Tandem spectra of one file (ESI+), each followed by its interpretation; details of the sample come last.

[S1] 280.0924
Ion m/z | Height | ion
80.948 | 26 | 
86.097 | 97 | C5H12N+
104.107 | 642 | C5H14NO+ choline
221.019 | 1000 | C5H11NaO6P+ (piece *CCOP(=O)([O-])OCC(O)CO)
280.093 | 654 | C8H20NNaO6P+ precursor
Interpretation: [M+Na]+ of C8H20NO6P: Glycero-3-phosphocholine, C[N+](C)(C)CCOP(=O)([O-])OCC(O)CO. Confidence 0.98. It comes off at 36 s.
Ranked candidates for C8H20NO6P [M+Na]+: Glycero-3-phosphocholine, C[N+](C)(C)CCOP(=O)([O-])OCC(O)CO, p=98%; something else, p=2%

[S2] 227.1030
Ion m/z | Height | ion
84.081 | 16 | C5H10N+
85.029 | 26 | C4H5O2+
86.060 | 282 | C4H8NO+
87.044 | 28 | C4H7O2+
97.029 | 19 | C5H5O2+
111.044 | 31 | C6H7O2+
114.055 | 87 | C5H8NO2+
124.076 | 18 | C7H10NO+
127.039 | 16 | C6H7O3+
128.043 | 38 | 
136.076 | 20 | C8H10NO+ loss of C2H5NO3
153.055 | 17 | C8H9O3+ loss of C2H6N2O
160.069 | 33 | 
167.071 | 26 | C9H11O3+ loss of CH4N2O
168.102 | 27 | C9H14NO2+ loss of CHNO2
178.081 | 22 | 
181.099 | 19 | 
182.081 | 68 | C9H12NO3+ loss of CH3NO
209.094 | 21 | 
209.131 | 20 | 
210.076 | 140 | C10H12NO4+ loss of NH3
227.104 | 1000 | C10H15N2O4+ precursor
Interpretation: Composition C10H15N2O4+; not identified further. Confidence 0.98. It comes off at 57 s.

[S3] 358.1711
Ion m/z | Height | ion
75.044 | 824 | C3H7O2+
83.049 | 186 | C5H7O+
85.029 | 1000 | C4H5O2+
87.044 | 343 | C4H7O2+
91.039 | 173 | C3H7O3+
97.029 | 318 | C5H5O2+
99.044 | 182 | C5H7O2+
101.060 | 187 | C5H9O2+
109.028 | 110 | C6H5O2+
111.044 | 255 | C6H7O2+
115.039 | 108 | C5H7O3+
127.039 | 566 | C6H7O3+
129.055 | 370 | C6H9O3+
133.050 | 143 | C5H9O4+
141.055 | 75 | C7H9O3+
145.050 | 494 | C6H9O4+
147.065 | 222 | C6H11O4+
159.066 | 162 | C7H11O4+
163.060 | 369 | C6H11O5+
177.076 | 232 | C7H13O5+
255.087 | 126 | C12H15O6+
309.120 | 74 | 
Interpretation: C13H28NO10+; most likely C13H24O10 as [M+NH4]+. No structure assigned. Confidence 1.00. It comes off at 62 s.

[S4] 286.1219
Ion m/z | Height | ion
123.092 | 134 | C7H11N2+
141.048 | 20 | 
143.063 | 21 | 
152.118 | 93 | C8H14N3+
153.048 | 29 | 
154.056 | 81 | 
156.072 | 69 | 
157.080 | 54 | C7H13N2S+
169.080 | 820 | C8H13N2S+
185.098 | 18 | 
198.106 | 59 | C9H16N3S+ loss of C3H4O3
200.122 | 161 | C9H18N3S+ loss of C3H2O3
213.070 | 239 | C9H13N2O2S+ loss of C3H7NO
226.144 | 25 | 
240.118 | 32 | 
242.132 | 186 | C11H20N3OS+ loss of CO2
244.112 | 464 | C10H18N3O2S+ loss of C2H2O
245.099 | 18 | 
268.113 | 40 | C12H18N3O2S+ loss of H2O
286.123 | 1000 | C12H20N3O3S+ precursor
Interpretation: C12H20N3O3S+; most likely C12H19N3O3S as [M+H]+. No structure assigned. Confidence 0.80. It comes off at 96 s.
Ranked candidates for C12H19N3O3S [M+H]+: CSc1c(CC(C(=O)[O-])N(C)C(C)=O)[n+](C)cn1C (in silico), p=20%; something else, p=80%

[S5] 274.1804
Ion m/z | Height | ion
86.097 | 7 | C5H12N+
98.096 | 6 | C6H12N+
102.091 | 6 | C5H12NO+
104.026 | 6 | 
109.065 | 7 | C7H9O+
110.097 | 109 | C7H12N+
116.071 | 9 | C5H10NO2+
133.101 | 6 | C10H13+
142.086 | 6 | C7H12NO2+
144.113 | 6 | 
149.096 | 23 | C10H13O+
154.086 | 7 | C8H12NO2+
177.091 | 7 | C11H13O2+ loss of C6H11N
193.086 | 7 | 
211.097 | 10 | 
221.081 | 6 | 
239.092 | 8 | 
242.103 | 8 | 
256.114 | 11 | 
256.172 | 14 | 
257.101 | 10 | 
274.180 | 1000 | C17H24NO2+ precursor
Interpretation: Composition C17H24NO2+; not identified further. Confidence 0.97. It comes off at 195 s.

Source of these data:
Source given for the study: environmental samples
MS platform: Q Exactive
Preparation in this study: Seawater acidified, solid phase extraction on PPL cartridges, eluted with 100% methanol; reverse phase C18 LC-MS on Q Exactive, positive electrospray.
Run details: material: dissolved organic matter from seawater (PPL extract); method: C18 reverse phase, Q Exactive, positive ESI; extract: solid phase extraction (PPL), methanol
Dataset: Lab ETNP 2017 and 2018
